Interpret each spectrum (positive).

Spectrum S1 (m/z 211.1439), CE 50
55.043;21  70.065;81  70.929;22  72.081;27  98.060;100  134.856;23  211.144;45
The ion is C11H19N2O2+. Likely class: Carboxylic acids and derivatives. Estimated probability 1.00. Eluted at 1126 s.
Peak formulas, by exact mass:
m/z 70.065 C4H8N+
m/z 72.081 C4H10N+
m/z 98.060 C5H8NO+
m/z 211.144 C11H19N2O2+ (precursor)

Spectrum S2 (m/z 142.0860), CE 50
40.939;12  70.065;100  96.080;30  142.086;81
The ion is C7H12NO2+. Estimated probability 1.00. Eluted at 1126 s.
Peak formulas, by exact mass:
m/z 70.065 C4H8N+ loss of C3H4O2
m/z 96.080 C6H10N+ loss of CH2O2
m/z 142.086 C7H12NO2+ (precursor)

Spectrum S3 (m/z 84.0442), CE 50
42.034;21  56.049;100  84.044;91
The ion is C4H6NO+. Possibly formed in the source. Estimated probability 1.00. Eluted at 1126 s.
Peak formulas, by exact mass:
m/z 42.034 C2H4N+ loss of C2H2O
m/z 56.049 C3H6N+ loss of CO
m/z 84.044 C4H6NO+ (precursor)

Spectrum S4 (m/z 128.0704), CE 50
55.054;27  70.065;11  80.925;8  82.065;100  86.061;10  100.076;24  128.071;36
The ion is C6H10NO2+. Estimated probability 1.00. Eluted at 1127 s.
Peak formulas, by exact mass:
m/z 55.054 C4H7+ loss of C2H3NO2
m/z 70.065 C4H8N+ loss of C2H2O2
m/z 82.065 C5H8N+ loss of CH2O2
m/z 86.061 C4H8NO+ loss of C2H2O
m/z 100.076 C5H10NO+ loss of CO
m/z 128.071 C6H10NO2+ (precursor)

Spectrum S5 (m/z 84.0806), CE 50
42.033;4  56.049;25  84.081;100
The ion is C5H10N+. Estimated probability 1.00. Eluted at 1127 s.
Peak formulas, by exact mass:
m/z 42.033 C2H4N+ loss of C3H6
m/z 56.049 C3H6N+ loss of C2H4
m/z 84.081 C5H10N+ (precursor)

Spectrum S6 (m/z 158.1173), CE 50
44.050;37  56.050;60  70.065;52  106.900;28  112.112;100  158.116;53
Ion C8H16NO2+, likely [M+H]+ of C8H15NO2; structure open. Likely class: Carboxylic acids and derivatives. Estimated probability 0.91. Eluted at 1127 s.
Peak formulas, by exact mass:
m/z 44.050 C2H6N+
m/z 56.050 C3H6N+
m/z 70.065 C4H8N+ loss of C4H8O2
m/z 112.112 C7H14N+ loss of CH2O2
m/z 158.116 C8H16NO2+ (precursor)

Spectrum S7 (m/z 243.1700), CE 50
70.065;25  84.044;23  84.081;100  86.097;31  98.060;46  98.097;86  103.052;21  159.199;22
The ion is C12H23N2O3+. Estimated probability 0.96. Eluted at 1127 s.
Peak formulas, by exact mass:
m/z 70.065 C4H8N+
m/z 84.044 C4H6NO+
m/z 84.081 C5H10N+
m/z 86.097 C5H12N+
m/z 98.060 C5H8NO+
m/z 98.097 C6H12N+

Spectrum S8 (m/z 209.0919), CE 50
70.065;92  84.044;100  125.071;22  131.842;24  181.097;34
The ion is C10H13N2O3+. Likely class: Carboxylic acids and derivatives. Estimated probability 0.99. Eluted at 1128 s.
Peak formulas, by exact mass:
m/z 70.065 C4H8N+
m/z 84.044 C4H6NO+
m/z 125.071 C6H9N2O+ loss of C4H4O2
m/z 181.097 C9H13N2O2+ loss of CO
Candidates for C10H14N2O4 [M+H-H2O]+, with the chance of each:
0.10 PyroGlu-Pro, O=C1CCC(C(=O)N2CCCC2C(=O)O)N1
0.90 other

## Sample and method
Mass spectrometer: Thermo Orbitrap Exploris 240
Run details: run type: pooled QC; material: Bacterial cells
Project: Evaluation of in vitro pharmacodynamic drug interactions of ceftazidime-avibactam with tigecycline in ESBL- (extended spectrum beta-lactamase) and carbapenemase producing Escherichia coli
